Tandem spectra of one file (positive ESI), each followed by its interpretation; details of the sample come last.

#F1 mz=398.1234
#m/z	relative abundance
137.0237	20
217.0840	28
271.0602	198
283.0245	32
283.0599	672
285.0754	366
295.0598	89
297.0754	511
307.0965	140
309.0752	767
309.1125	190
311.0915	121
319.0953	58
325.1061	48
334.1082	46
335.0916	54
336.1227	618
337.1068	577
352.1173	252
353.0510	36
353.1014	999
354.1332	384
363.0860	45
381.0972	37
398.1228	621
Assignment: Composition C21H20NO7+; not identified further. (p = 0.99). Retention 8.6 min.
Fragment ions: 398.1228 = C21H20NO7+ precursor; 363.0860 = C21H15O6+ (loss of H2O + NH3); 354.1332 = C20H20NO5+ (loss of CO2); 353.1014 = C20H17O6+ (loss of CH3NO); 352.1173 = C20H18NO5+ (loss of CH2O2); 337.1068 = C20H17O5+ (loss of CH3NO2); 336.1227 = C20H18NO4+ (loss of CH2O3); 325.1061 = C19H17O5+ (loss of C2H3NO2); 319.0953 = C20H15O4+ (loss of CH5NO3); 309.0752 = C18H13O5+ (loss of C3H7NO2); 297.0754 = C17H13O5+ (loss of C4H7NO2); 295.0598 = C17H11O5+ (loss of C4H9NO2); 285.0754 = C16H13O5+ (loss of C5H7NO2); 283.0599 = C16H11O5+ (loss of C5H9NO2); 271.0602 = C15H11O5+ (loss of C6H9NO2)

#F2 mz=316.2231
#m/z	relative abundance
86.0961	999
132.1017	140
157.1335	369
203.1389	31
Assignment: Ion C15H30N3O4+, likely [M+H]+ of C15H29N3O4; structure open. (p = 0.98). Retention 8.6 min.
Fragment ions: 157.1335 = C8H17N2O+ (loss of C7H13NO3); 132.1017 = C6H14NO2+ (loss of C9H16N2O2); 86.0961 = C5H12N+
Candidates for C15H29N3O4 [M+H]+, with the chance of each: Leu-Ala-Leu, CC(C)CC(N)C(=O)NC(C)C(=O)NC(CC(C)C)C(=O)O, p=13%; something else, p=87%

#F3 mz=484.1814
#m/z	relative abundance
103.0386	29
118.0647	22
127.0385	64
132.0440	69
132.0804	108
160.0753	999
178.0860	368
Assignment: Composition C22H30NO11+; not identified further. (p = 0.99). Retention 8.6 min.
Fragment ions: 178.0860 = C10H12NO2+; 160.0753 = C10H10NO+; 132.0804 = C9H10N+; 132.0440 = C8H6NO+; 127.0385 = C6H7O3+

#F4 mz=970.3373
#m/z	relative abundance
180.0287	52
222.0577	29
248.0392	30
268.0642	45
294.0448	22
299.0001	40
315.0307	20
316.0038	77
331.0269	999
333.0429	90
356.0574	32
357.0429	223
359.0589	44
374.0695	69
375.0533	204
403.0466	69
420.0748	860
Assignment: No annotation. Retention 8.6 min.

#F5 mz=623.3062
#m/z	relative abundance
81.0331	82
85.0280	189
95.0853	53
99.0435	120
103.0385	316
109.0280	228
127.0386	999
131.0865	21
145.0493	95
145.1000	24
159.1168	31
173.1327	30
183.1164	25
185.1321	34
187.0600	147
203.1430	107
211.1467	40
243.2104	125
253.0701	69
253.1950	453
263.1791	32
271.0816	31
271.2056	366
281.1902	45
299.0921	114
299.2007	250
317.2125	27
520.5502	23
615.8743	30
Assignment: Composition C32H47O12+; not identified further. (p = 0.95). Retention 8.7 min.
Fragment ions: 271.2056 = C19H27O+; 253.1950 = C19H25+; 253.0701 = C12H13O6+; 243.2104 = C18H27+; 211.1467 = C16H19+; 203.1430 = C14H19O+; 187.0600 = C8H11O5+; 145.0493 = C6H9O4+; 127.0386 = C6H7O3+; 109.0280 = C6H5O2+; 103.0385 = C4H7O3+; 99.0435 = C5H7O2+; 95.0853 = C7H11+; 85.0280 = C4H5O2+; 81.0331 = C5H5O+

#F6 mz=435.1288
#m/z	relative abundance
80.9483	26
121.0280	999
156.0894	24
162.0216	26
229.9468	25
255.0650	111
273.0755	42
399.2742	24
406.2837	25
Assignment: Composition C21H23O10+; not identified further. (p = 0.99). Retention 8.7 min.
Fragment ions: 273.0755 = C15H13O5+ (loss of C6H10O5); 255.0650 = C15H11O4+ (loss of C6H12O6); 121.0280 = C7H5O2+

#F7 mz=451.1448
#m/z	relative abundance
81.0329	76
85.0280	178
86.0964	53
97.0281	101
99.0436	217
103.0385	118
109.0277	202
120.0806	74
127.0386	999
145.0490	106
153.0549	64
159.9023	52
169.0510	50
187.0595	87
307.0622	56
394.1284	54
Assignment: Composition C18H27O13+; not identified further. (p = 1.00). Retention 8.7 min.
Fragment ions: 187.0595 = C8H11O5+; 153.0549 = C8H9O3+; 145.0490 = C6H9O4+; 127.0386 = C6H7O3+; 109.0277 = C6H5O2+; 103.0385 = C4H7O3+; 99.0436 = C5H7O2+; 97.0281 = C5H5O2+; 85.0280 = C4H5O2+; 81.0329 = C5H5O+

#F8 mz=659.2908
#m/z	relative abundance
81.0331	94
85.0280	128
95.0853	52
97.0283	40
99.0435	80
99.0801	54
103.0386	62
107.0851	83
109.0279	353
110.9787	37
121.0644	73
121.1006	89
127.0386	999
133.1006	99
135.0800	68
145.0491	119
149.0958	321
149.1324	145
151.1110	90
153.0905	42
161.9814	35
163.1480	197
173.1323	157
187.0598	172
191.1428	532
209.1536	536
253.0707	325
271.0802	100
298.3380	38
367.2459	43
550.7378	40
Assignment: Composition C31H47O15+; not identified further. (p = 0.94). Retention 8.7 min.
Fragment ions: 367.2459 = C21H35O5+; 271.0802 = C12H15O7+; 253.0707 = C12H13O6+; 209.1536 = C13H21O2+; 191.1428 = C13H19O+; 187.0598 = C8H11O5+; 173.1323 = C13H17+; 163.1480 = C12H19+; 153.0905 = C9H13O2+; 151.1110 = C10H15O+; 149.1324 = C11H17+; 149.0958 = C10H13O+; 145.0491 = C6H9O4+; 135.0800 = C9H11O+; 133.1006 = C10H13+; 127.0386 = C6H7O3+; 121.1006 = C9H13+; 121.0644 = C8H9O+; 109.0279 = C6H5O2+; 107.0851 = C8H11+; 103.0386 = C4H7O3+; 99.0801 = C6H11O+; 99.0435 = C5H7O2+; 97.0283 = C5H5O2+; 95.0853 = C7H11+; 85.0280 = C4H5O2+; 81.0331 = C5H5O+

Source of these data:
Source: Sorghum bicolor
Acquired on: Orbitrap Fusion
Method: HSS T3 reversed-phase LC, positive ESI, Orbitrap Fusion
Strain: accession PI29
Material: root
Title: Sorghum Root Metabolomics
Keywords: Sorghum, root, plant
